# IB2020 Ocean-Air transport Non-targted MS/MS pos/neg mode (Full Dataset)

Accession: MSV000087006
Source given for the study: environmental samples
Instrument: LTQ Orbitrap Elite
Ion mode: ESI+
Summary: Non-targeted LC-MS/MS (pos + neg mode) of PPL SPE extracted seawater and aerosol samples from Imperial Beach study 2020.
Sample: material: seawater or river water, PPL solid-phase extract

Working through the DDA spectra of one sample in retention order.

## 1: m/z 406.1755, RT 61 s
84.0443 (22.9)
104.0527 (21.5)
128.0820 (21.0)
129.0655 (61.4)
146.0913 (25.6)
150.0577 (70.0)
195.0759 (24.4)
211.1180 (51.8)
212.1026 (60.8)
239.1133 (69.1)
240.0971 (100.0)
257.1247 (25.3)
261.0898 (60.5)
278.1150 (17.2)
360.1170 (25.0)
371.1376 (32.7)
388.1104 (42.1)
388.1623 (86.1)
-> Ion formula C15H28N5O6S+; adduct and structure open. Class: Polypeptides. (p = 1.00).
Peak formulas, by exact mass: 84.0443: C4H6NO+; 104.0527: C4H10NS+; 128.0820: C5H10N3O+; 129.0655: C5H9N2O2+; 146.0913: C5H12N3O2+; 150.0577: C5H12NO2S+; 195.0759: C9H11N2O3+; 211.1180: C9H15N4O2+; 212.1026: C9H14N3O3+; 239.1133: C10H15N4O3+; 240.0971: C10H14N3O4+; 257.1247: C12H19NO5+•; 261.0898: C10H17N2O4S+; 278.1150: C10H20N3O4S+; 371.1376: C15H23N4O5S+ (loss of H2O + NH3); 388.1623: C15H26N5O5S+ (loss of H2O)

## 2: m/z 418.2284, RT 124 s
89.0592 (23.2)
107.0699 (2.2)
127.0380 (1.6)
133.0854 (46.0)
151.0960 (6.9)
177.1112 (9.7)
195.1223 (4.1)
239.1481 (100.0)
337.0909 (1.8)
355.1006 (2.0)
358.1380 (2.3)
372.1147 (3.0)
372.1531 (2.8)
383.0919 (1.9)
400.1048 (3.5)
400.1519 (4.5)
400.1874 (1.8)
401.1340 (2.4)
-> Ion C16H36NO11+, likely [M+NH4]+ of C16H32O11; structure open. Class: Organooxygen compounds. (p = 0.98).
Peak formulas, by exact mass: 89.0592: C4H9O2+; 151.0960: C6H15O4+; 177.1112: C8H17O4+; 195.1223: C8H19O5+; 239.1481: C10H23O6+
Ranked candidates for C16H32O11 [M+NH4]+: 20% OCCOCCOCCOCCOCCOC1OC(CO)C(O)C(O)C1O (in silico); 80% something else

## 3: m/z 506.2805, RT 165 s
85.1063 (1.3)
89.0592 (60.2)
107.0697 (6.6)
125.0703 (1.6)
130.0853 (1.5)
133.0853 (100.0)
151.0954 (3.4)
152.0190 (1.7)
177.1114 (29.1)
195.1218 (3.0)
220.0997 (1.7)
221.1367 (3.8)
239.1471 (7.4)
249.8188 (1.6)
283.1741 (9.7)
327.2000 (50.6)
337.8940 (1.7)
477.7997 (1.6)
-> Ion C20H44NO13+, likely [M+NH4]+ of C20H40O13; structure open. Class: Organooxygen compounds. (p = 0.96).
Peak formulas, by exact mass: 89.0592: C4H9O2+; 107.0697: C4H11O3+; 177.1114: C8H17O4+; 239.1471: C10H23O6+; 283.1741: C12H27O7+; 327.2000: C14H31O8+
Ranked candidates for C20H40O13 [M+NH4]+: 20% OCCOCCOCCOCCOCCOCCOCCOC1OC(CO)C(O)C(O)C1O (in silico); 80% something else

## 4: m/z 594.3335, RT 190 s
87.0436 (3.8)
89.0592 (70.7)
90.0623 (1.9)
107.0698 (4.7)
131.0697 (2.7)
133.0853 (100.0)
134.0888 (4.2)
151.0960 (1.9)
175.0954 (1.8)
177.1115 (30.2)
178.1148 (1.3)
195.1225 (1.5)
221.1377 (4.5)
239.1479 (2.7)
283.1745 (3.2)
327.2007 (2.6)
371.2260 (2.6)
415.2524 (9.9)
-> Ion C24H52NO15+, likely [M+NH4]+ of C24H48O15; structure open. Class: Organooxygen compounds. (p = 0.99).
Peak formulas, by exact mass: 89.0592: C4H9O2+; 107.0698: C4H11O3+; 177.1115: C8H17O4+; 221.1377: C10H21O5+; 415.2524: C18H39O10+
Ranked candidates for C24H48O15 [M+NH4]+: 21% OCCOCCOCCOCCOCCOCCOCCOCCOCCOC1OC(CO)C(O)C(O)C1O (in silico); 79% something else

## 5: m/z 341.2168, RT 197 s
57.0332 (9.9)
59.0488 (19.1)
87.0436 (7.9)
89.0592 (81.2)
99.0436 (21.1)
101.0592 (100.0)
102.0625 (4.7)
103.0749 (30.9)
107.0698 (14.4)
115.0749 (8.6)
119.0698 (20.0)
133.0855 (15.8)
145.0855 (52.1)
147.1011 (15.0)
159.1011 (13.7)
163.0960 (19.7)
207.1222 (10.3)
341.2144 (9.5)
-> Ion C15H33O8+, likely [M+H]+ of C15H32O8; structure open. (p = 0.99).
Peak formulas, by exact mass: 57.0332: C3H5O+; 59.0488: C3H7O+; 87.0436: C4H7O2+; 89.0592: C4H9O2+; 99.0436: C5H7O2+; 101.0592: C5H9O2+; 103.0749: C5H11O2+; 107.0698: C4H11O3+; 115.0749: C6H11O2+; 119.0698: C5H11O3+; 145.0855: C7H13O3+; 147.1011: C7H15O3+; 159.1011: C8H15O3+; 163.0960: C7H15O4+; 207.1222: C9H19O5+; 341.2144: C15H33O8+ (precursor)

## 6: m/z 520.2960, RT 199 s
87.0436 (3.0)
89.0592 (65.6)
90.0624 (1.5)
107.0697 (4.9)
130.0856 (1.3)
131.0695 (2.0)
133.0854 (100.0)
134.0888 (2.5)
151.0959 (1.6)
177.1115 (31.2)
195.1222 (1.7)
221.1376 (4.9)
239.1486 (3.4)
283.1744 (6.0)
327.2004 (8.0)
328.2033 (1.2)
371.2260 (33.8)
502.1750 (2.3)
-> Ion C21H46NO13+, likely [M+NH4]+ of C21H42O13; structure open. Class: Organooxygen compounds. (p = 0.93).
Peak formulas, by exact mass: 89.0592: C4H9O2+; 107.0697: C4H11O3+; 177.1115: C8H17O4+; 221.1376: C10H21O5+; 283.1744: C12H27O7+; 327.2004: C14H31O8+; 371.2260: C16H35O9+
Ranked candidates for C21H42O13 [M+NH4]+: 10% OCCOCCOCCOCCOCCOCCOCCOCCOC1OCC(O)C(O)C1O (in silico); 5% OCCOCCOCCOCCOCCOCCOCCOCCOC1OC(CO)C(O)C1O (in silico); 85% something else

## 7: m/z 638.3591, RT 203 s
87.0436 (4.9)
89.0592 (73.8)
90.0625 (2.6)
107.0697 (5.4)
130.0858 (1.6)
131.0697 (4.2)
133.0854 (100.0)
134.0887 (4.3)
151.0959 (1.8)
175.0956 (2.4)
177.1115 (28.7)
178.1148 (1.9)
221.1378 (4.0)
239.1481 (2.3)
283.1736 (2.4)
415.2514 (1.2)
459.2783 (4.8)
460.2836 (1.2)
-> Ion C26H56NO16+, likely [M+NH4]+ of C26H52O16; structure open. Class: Organooxygen compounds. (p = 0.97).
Peak formulas, by exact mass: 87.0436: C4H7O2+; 89.0592: C4H9O2+; 107.0697: C4H11O3+; 131.0697: C6H11O3+; 177.1115: C8H17O4+; 221.1378: C10H21O5+; 459.2783: C20H43O11+
Ranked candidates for C26H52O16 [M+NH4]+: 18% OCCOCCOCCOCCOCCOCCOCCOCCOCCOCCOC1OC(CO)C(O)C(O)C1O (in silico); 4% OCCOCCOCCOCCOCCOCCOCCOCCOCCOCCOCC1OC(O)C(O)C(O)C1O; 78% something else

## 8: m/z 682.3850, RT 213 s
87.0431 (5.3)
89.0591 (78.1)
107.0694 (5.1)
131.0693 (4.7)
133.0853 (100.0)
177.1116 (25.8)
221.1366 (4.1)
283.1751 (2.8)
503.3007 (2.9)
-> Ion C28H60NO17+, likely [M+NH4]+ of C28H56O17; structure open. Class: Organooxygen compounds. (p = 0.94).
Peak formulas, by exact mass: 87.0431: C4H7O2+; 89.0591: C4H9O2+; 107.0694: C4H11O3+; 131.0693: C6H11O3+; 177.1116: C8H17O4+; 221.1366: C10H21O5+
Ranked candidates for C28H56O17 [M+NH4]+: 16% OCCOCCOCCOCCOCCOCCOCCOCCOCCOCCOCCOC1OC(CO)C(O)C(O)C1O (in silico); 84% something else

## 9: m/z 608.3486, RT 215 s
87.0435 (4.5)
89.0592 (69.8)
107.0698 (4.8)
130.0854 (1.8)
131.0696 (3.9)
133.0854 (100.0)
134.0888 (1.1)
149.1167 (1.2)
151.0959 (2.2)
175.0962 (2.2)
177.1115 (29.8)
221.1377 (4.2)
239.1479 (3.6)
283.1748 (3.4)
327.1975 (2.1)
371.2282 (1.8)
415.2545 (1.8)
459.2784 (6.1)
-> Ion C25H54NO15+, likely [M+NH4]+ of C25H50O15; structure open. Class: Organooxygen compounds. (p = 0.93).
Peak formulas, by exact mass: 87.0435: C4H7O2+; 89.0592: C4H9O2+; 107.0698: C4H11O3+; 177.1115: C8H17O4+; 221.1377: C10H21O5+; 459.2784: C20H43O11+
Ranked candidates for C25H50O15 [M+NH4]+: 13% OCCOCCOCCOCCOCCOCCOCCOCCOCCOCCOC1OCC(O)C(O)C1O (in silico); 6% OCCOCCOCCOCCOCCOCCOCCOCCOCCOCCOC1OC(CO)C(O)C1O (in silico); 4% O=C(O)OCCOCCOCCOCCOCCOCCOCCOCCOCCOCCOCCOCCO; 77% something else

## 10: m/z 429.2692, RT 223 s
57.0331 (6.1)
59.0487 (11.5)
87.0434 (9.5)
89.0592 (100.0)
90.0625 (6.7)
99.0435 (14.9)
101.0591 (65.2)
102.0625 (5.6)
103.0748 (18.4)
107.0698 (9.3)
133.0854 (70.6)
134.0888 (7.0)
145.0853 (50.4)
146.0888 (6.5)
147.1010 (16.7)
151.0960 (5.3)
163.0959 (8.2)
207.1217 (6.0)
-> Ion C19H41O10+, likely [M+H]+ of C19H40O10; structure open. (p = 0.99).
Peak formulas, by exact mass: 57.0331: C3H5O+; 59.0487: C3H7O+; 87.0434: C4H7O2+; 89.0592: C4H9O2+; 99.0435: C5H7O2+; 101.0591: C5H9O2+; 103.0748: C5H11O2+; 107.0698: C4H11O3+; 145.0853: C7H13O3+; 147.1010: C7H15O3+; 151.0960: C6H15O4+; 163.0959: C7H15O4+; 207.1217: C9H19O5+
Ranked candidates for C19H40O10 [M+H]+: 11% nonaethylene glycol monomethyl ether, COCCOCCOCCOCCOCCOCCOCCOCCOCCO; 89% something else

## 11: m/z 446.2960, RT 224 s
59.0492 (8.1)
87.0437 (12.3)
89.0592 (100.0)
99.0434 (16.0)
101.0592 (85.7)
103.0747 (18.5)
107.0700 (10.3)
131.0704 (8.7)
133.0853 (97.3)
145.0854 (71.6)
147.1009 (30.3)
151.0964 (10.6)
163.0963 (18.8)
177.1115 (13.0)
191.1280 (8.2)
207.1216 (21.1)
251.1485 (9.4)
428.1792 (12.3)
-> Ion C19H44NO10+, likely [M+NH4]+ of C19H40O10; structure open. Class: Organooxygen compounds. (p = 0.99).
Peak formulas, by exact mass: 59.0492: C3H7O+; 87.0437: C4H7O2+; 89.0592: C4H9O2+; 99.0434: C5H7O2+; 101.0592: C5H9O2+; 103.0747: C5H11O2+; 107.0700: C4H11O3+; 131.0704: C6H11O3+; 145.0854: C7H13O3+; 147.1009: C7H15O3+; 151.0964: C6H15O4+; 163.0963: C7H15O4+; 177.1115: C8H17O4+; 207.1216: C9H19O5+
Ranked candidates for C19H40O10 [M+NH4]+: 24% nonaethylene glycol monomethyl ether, COCCOCCOCCOCCOCCOCCOCCOCCOCCO; 6% CC(O)COCCOCCOCCOCCOCCOCCOCCOCCO; 70% something else

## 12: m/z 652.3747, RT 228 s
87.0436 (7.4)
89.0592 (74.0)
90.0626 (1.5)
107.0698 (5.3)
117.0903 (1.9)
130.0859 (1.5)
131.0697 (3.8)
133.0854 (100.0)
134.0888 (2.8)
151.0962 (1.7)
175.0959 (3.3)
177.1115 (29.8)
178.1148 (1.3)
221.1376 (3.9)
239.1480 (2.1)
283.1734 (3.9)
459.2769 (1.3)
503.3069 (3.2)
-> Ion C27H58NO16+, likely [M+NH4]+ of C27H54O16; structure open. Class: Organooxygen compounds. (p = 0.96).
Peak formulas, by exact mass: 87.0436: C4H7O2+; 89.0592: C4H9O2+; 107.0698: C4H11O3+; 177.1115: C8H17O4+
Ranked candidates for C27H54O16 [M+NH4]+: 13% OCCOCCOCCOCCOCCOCCOCCOCCOCCOCCOCCOC1OCC(O)C(O)C1O (in silico); 3% OCCOCCOCCOCCOCCOCCOCCOCCOCCOCCOCCOC1OC(CO)C(O)C1O (in silico); 3% COC(=O)C(O)C(O)COCCOCCOCCOCCOCCOCCOCCOCCOCCOCCOCCO (in silico); 81% something else

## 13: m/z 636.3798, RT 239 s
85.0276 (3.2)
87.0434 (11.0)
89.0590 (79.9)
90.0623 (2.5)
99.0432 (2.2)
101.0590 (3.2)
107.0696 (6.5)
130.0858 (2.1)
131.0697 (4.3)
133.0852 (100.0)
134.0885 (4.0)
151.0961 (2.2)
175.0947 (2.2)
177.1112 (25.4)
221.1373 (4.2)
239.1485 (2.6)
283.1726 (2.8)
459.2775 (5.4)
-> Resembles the [M+NH4]+ spectrum of HO-PEG13-OH (OCCOCCOCCOCCOCCOCCOCCOCCOCCOCCOCCOCCOCCO, m/z 608.3852); the precursor differs by +CO. That gives C27H54O15 ([M+NH4]+). The scaffold is a hypothesis.
Peak formulas, by exact mass: 87.0434: C4H7O2+; 89.0590: C4H9O2+; 101.0590: C5H9O2+; 177.1112: C8H17O4+; 221.1373: C10H21O5+

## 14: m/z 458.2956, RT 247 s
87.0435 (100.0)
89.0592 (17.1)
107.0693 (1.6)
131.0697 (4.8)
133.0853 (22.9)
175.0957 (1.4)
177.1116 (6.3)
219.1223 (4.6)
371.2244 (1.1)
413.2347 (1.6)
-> Ion C20H44NO10+, likely [M+NH4]+ of C20H40O10; structure open. (p = 0.97).
Peak formulas, by exact mass: 87.0435: C4H7O2+; 89.0592: C4H9O2+; 131.0697: C6H11O3+; 177.1116: C8H17O4+; 219.1223: C10H19O5+
Ranked candidates: 10% CCOCCOCCOCCOCCOCCOCCOCCOCCOC(C)=O as [M+NH4]+; 4% NCCOCCOCCOCCOCCOCCOCCOCCOCCOCCO as [M+H]+; 86% something else

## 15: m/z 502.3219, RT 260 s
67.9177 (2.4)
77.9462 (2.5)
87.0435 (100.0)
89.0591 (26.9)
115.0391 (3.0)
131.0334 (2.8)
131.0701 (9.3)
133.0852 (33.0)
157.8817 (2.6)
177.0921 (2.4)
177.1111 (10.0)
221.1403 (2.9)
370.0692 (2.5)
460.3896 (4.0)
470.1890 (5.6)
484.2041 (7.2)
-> Ion C22H48NO11+, likely [M+NH4]+ of C22H44O11; structure open. (p = 0.97).
Peak formulas, by exact mass: 87.0435: C4H7O2+; 89.0591: C4H9O2+; 131.0701: C6H11O3+; 177.1111: C8H17O4+
Ranked candidates: 42% CCOCCOCCOCCOCCOCCOCCOCCOCCOCCOC(C)=O as [M+NH4]+; 20% NCCOCCOCCOCCOCCOCCOCCOCCOCCOCCOCCO as [M+H]+; 4% CC(C)(C)OC(=O)COCCOCCOCCOCCOCCOCCOCCOCCO as [M+NH4]+; 4% C=COCCOCCOCCOCCOCCOCCOCCOCCOCCOCCO as [M+NH4]+; 30% something else

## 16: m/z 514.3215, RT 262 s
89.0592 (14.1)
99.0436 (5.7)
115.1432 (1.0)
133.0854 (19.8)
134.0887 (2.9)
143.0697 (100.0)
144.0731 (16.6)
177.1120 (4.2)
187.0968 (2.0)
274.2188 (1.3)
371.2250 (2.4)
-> Ion C23H48NO11+, likely [M+NH4]+ of C23H44O11; structure open. (p = 0.93).
Peak formulas, by exact mass: 89.0592: C4H9O2+; 99.0436: C5H7O2+; 143.0697: C7H11O3+; 177.1120: C8H17O4+
Ranked candidates for C23H44O11 [M+NH4]+: 12% C=CC(=O)OCCOCCOCCOCCOCCOCCOCCOCCOCCOCC; 88% something else

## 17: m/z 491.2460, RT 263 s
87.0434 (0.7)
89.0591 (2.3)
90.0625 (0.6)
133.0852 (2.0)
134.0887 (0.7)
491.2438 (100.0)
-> Ion C21H40NaO11+, likely [M+Na]+ of C21H40O11; structure open. This ion alone may not settle the call. (p = 0.92).
Peak formulas, by exact mass: 87.0434: C4H7O2+; 89.0591: C4H9O2+; 491.2438: C21H40NaO11+ (precursor)

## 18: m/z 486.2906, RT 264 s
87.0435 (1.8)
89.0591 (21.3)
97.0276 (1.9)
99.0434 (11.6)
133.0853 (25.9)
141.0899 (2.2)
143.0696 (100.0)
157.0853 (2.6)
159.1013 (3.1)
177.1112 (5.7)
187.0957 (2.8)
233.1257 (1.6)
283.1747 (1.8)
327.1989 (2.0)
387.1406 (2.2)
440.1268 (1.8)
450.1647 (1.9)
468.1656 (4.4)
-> Ion C21H44NO11+, likely [M+NH4]+ of C21H40O11; structure open. (p = 0.97).
Peak formulas, by exact mass: 89.0591: C4H9O2+; 99.0434: C5H7O2+; 143.0696: C7H11O3+; 177.1112: C8H17O4+
Ranked candidates for C21H40O11 [M+NH4]+: 15% CC(=O)CCC(=O)OCCOCCOCCOCCOCCOCCOCCOCCO (in silico); 3% C=CC(=O)OCCOCCOCCOCCOCCOCCOCCOCCOCCO; 82% something else

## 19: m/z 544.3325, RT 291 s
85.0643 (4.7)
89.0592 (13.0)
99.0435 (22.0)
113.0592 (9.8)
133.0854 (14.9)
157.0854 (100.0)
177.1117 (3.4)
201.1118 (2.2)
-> Ion C24H50NO12+, likely [M+NH4]+ of C24H46O12; structure open. (p = 0.99).
Peak formulas, by exact mass: 85.0643: C5H9O+; 89.0592: C4H9O2+; 99.0435: C5H7O2+; 113.0592: C6H9O2+; 157.0854: C8H13O3+
Ranked candidates for C24H46O12 [M+NH4]+: 17% CC(=O)CCCC(=O)OCCOCCOCCOCCOCCOCCOCCOCCOCCO (in silico); 8% C=C(C)C(=O)OCCOCCOCCOCCOCCOCCOCCOCCOCCOCCO; 75% something else

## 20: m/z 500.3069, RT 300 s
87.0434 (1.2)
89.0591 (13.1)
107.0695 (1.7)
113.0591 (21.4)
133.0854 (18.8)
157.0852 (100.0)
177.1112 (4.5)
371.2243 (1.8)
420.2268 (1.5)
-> Ion C22H46NO11+, likely [M+NH4]+ of C22H42O11; structure open. (p = 0.98).
Peak formulas, by exact mass: 89.0591: C4H9O2+; 113.0591: C6H9O2+; 157.0852: C8H13O3+; 177.1112: C8H17O4+

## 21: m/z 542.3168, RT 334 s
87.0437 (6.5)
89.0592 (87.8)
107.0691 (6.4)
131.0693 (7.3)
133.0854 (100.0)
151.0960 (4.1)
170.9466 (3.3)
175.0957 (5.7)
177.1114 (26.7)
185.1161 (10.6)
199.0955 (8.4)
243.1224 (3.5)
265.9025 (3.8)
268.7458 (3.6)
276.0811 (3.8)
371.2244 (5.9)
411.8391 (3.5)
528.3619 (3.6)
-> Ion C24H48NO12+, likely [M+NH4]+ of C24H44O12; structure open. (p = 0.95).
Peak formulas, by exact mass: 87.0437: C4H7O2+; 89.0592: C4H9O2+; 107.0691: C4H11O3+; 131.0693: C6H11O3+; 151.0960: C6H15O4+; 175.0957: C8H15O4+; 177.1114: C8H17O4+; 185.1161: C10H17O3+; 199.0955: C10H15O4+

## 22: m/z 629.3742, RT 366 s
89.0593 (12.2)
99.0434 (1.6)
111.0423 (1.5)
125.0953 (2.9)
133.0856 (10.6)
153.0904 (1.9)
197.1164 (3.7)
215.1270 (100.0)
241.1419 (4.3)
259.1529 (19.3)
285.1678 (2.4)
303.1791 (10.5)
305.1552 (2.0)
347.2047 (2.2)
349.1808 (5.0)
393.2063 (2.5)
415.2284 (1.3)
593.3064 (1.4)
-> Ion C29H57O14+, likely [M+H]+ of C29H56O14; structure open. (p = 0.93).
Peak formulas, by exact mass: 89.0593: C4H9O2+; 215.1270: C11H19O4+; 241.1419: C13H21O4+; 259.1529: C13H23O5+; 303.1791: C15H27O6+
Ranked candidates for C29H56O14 [M+H]+: 14% O=C(O)CCCCCCCC(=O)OCCOCCOCCOCCOCCOCCOCCOCCOCCOCCO (in silico); 3% O=C(CCCCCCCC(=O)OCCOCCOCCOCCOCCO)OCCOCCOCCOCCOCCO (in silico); 3% O=C(CCCCCCCC(=O)OCCOCCOCCOCCOCCOCCO)OCCOCCOCCOCCO (in silico); 80% something else

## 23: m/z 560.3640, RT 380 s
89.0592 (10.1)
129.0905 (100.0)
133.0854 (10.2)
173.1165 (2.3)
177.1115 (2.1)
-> Ion C25H54NO12+, likely [M+NH4]+ of C25H50O12; structure open. (p = 0.99).
Peak formulas, by exact mass: 89.0592: C4H9O2+; 129.0905: C7H13O2+
Ranked candidates for C25H50O12 [M+NH4]+: 19% CCC(C)C(=O)OCCOCCOCCOCCOCCOCCOCCOCCOCCOCCO; 7% CCCCC(=O)OCCOCCOCCOCCOCCOCCOCCOCCOCCOCCO (in silico); 5% CC(C)CC(=O)OCCOCCOCCOCCOCCOCCOCCOCCOCCOCCO (in silico); 69% something else

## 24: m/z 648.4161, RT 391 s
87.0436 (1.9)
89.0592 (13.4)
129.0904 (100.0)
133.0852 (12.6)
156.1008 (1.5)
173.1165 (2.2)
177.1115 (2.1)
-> Ion C29H62NO14+, likely [M+NH4]+ of C29H58O14; structure open. (p = 0.99).
Peak formulas, by exact mass: 89.0592: C4H9O2+; 129.0904: C7H13O2+
Ranked candidates for C29H58O14 [M+NH4]+: 18% CCC(C)C(=O)OCCOCCOCCOCCOCCOCCOCCOCCOCCOCCOCCOCCO; 6% CC(C)CC(=O)OCCOCCOCCOCCOCCOCCOCCOCCOCCOCCOCCOCCO (in silico); 5% CCCCC(=O)OCCOCCOCCOCCOCCOCCOCCOCCOCCOCCOCCOCCO (in silico); 71% something else

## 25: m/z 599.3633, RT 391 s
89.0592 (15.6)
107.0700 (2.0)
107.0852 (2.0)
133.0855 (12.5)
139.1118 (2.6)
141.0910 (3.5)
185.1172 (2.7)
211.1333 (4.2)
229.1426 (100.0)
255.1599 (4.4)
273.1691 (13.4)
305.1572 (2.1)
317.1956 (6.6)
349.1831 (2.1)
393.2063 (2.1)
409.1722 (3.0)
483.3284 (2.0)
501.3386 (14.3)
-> Ion C28H55O13+, likely [M+H]+ of C28H54O13; structure open. (p = 0.92).
Peak formulas, by exact mass: 89.0592: C4H9O2+; 229.1426: C12H21O4+; 273.1691: C14H25O5+; 501.3386: C27H49O8+ (loss of CH6O5)
Ranked candidates for C28H54O13 [M+H]+: 20% O=C(O)CCCCCCCCC(=O)OCCOCCOCCOCCOCCOCCOCCOCCOCCO (in silico); 80% something else

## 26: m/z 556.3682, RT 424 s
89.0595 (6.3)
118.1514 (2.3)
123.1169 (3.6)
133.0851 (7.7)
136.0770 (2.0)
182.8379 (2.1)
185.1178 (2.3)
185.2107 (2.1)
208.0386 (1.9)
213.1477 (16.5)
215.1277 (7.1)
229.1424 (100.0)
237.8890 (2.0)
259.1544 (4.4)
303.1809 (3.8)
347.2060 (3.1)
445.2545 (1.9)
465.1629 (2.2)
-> Ion formula C26H54NO11+; adduct and structure open. (p = 0.96).
Peak formulas, by exact mass: 89.0595: C4H9O2+; 213.1477: C12H21O3+; 215.1277: C11H19O4+; 229.1424: C12H21O4+

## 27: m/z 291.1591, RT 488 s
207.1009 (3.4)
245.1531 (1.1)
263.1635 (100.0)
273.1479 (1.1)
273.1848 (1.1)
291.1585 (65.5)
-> Ion formula C17H23O4+; adduct and structure open. (p = 0.99).
Peak formulas, by exact mass: 263.1635: C16H23O3+ (loss of CO); 291.1585: C17H23O4+ (precursor)
